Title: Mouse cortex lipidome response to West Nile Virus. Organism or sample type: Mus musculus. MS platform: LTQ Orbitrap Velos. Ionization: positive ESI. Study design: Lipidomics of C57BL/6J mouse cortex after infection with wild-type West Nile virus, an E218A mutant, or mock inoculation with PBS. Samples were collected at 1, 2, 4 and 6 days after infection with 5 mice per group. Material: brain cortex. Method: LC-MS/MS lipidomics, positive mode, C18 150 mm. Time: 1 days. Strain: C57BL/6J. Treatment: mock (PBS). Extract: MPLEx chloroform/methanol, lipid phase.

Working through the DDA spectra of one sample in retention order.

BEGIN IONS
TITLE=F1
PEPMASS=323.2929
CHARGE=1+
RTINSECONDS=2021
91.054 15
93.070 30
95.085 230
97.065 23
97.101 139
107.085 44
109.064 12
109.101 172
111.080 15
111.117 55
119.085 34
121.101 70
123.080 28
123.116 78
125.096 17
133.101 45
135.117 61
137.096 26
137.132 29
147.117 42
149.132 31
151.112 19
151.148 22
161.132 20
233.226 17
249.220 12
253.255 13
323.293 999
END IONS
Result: Ion formula C21H39O2+; adduct and structure open. Estimated probability 0.99.
Assigned peaks: 91.054 C7H7+; 93.070 C7H9+; 95.085 C7H11+; 97.065 C6H9O+; 97.101 C7H13+; 107.085 C8H11+; 109.064 C7H9O+; 109.101 C8H13+; 111.080 C7H11O+; 111.117 C8H15+; 119.085 C9H11+; 121.101 C9H13+; 123.080 C8H11O+; 123.116 C9H15+; 125.096 C8H13O+; 133.101 C10H13+; 135.117 C10H15+; 137.096 C9H13O+; 137.132 C10H17+; 147.117 C11H15+; 149.132 C11H17+; 151.112 C10H15O+; 151.148 C11H19+; 161.132 C12H17+; 233.226 C17H29+; 249.220 C17H29O+; 323.293 C21H39O2+ (precursor)

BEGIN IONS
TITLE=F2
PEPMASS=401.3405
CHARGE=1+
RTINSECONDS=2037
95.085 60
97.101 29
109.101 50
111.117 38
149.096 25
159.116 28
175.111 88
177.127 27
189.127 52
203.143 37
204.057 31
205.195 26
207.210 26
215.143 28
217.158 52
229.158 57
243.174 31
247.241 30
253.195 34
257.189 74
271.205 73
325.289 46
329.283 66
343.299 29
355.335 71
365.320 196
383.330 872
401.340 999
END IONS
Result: Ion formula C27H45O2+; adduct and structure open. Estimated probability 1.00.
Assigned peaks: 95.085 C7H11+; 109.101 C8H13+; 111.117 C8H15+; 175.111 C12H15O+; 189.127 C13H17O+; 203.143 C14H19O+; 217.158 C15H21O+; 229.158 C16H21O+; 257.189 C18H25O+; 271.205 C19H27O+; 325.289 C24H37+; 329.283 C23H37O+; 355.335 C26H43+; 365.320 C27H41+; 383.330 C27H43O+; 401.340 C27H45O2+ (precursor)

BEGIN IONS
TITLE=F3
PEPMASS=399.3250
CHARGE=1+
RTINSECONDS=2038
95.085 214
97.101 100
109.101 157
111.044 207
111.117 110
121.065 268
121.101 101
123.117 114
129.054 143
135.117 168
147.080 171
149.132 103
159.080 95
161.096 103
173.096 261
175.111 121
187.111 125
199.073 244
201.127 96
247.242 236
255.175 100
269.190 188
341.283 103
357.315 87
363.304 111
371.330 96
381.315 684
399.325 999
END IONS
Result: Tentative composition C27H43O2+. Class: Steroids and steroid derivatives. Estimated probability 0.86.
Assigned peaks: 95.085 C7H11+; 97.101 C7H13+; 109.101 C8H13+; 111.044 C6H7O2+; 111.117 C8H15+; 121.065 C8H9O+; 121.101 C9H13+; 123.117 C9H15+; 135.117 C10H15+; 147.080 C10H11O+; 149.132 C11H17+; 159.080 C11H11O+; 161.096 C11H13O+; 173.096 C12H13O+; 175.111 C12H15O+; 187.111 C13H15O+; 201.127 C14H17O+; 247.242 C18H31+; 255.175 C18H23O+; 269.190 C19H25O+; 341.283 C24H37O+; 357.315 C25H41O+; 363.304 C27H39+; 371.330 C26H43O+; 381.315 C27H41O+; 399.325 C27H43O2+ (precursor)

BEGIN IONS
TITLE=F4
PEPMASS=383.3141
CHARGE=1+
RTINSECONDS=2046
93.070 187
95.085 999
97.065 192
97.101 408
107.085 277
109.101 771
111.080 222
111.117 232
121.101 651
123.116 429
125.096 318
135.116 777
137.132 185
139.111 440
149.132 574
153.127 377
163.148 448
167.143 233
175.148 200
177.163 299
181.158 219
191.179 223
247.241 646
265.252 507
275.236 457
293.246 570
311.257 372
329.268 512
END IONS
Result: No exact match. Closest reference: MG 18:1 ([M+H-H2O]+ 339.2894), shifted by +44.0262 (+C2H4O). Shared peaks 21, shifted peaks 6. Ion formula C23H43O4+. The link is tentative.
Assigned peaks: 93.070 C7H9+; 95.085 C7H11+; 97.065 C6H9O+; 97.101 C7H13+; 107.085 C8H11+; 109.101 C8H13+; 111.080 C7H11O+; 111.117 C8H15+; 121.101 C9H13+; 123.116 C9H15+; 125.096 C8H13O+; 135.116 C10H15+; 137.132 C10H17+; 139.111 C9H15O+; 149.132 C11H17+; 153.127 C10H17O+; 163.148 C12H19+; 167.143 C11H19O+; 177.163 C13H21+; 181.158 C12H21O+; 191.179 C14H23+; 247.241 C18H31+; 265.252 C18H33O+

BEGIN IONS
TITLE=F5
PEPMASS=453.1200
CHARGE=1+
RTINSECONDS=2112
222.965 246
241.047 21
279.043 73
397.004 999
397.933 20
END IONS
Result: Unassigned.
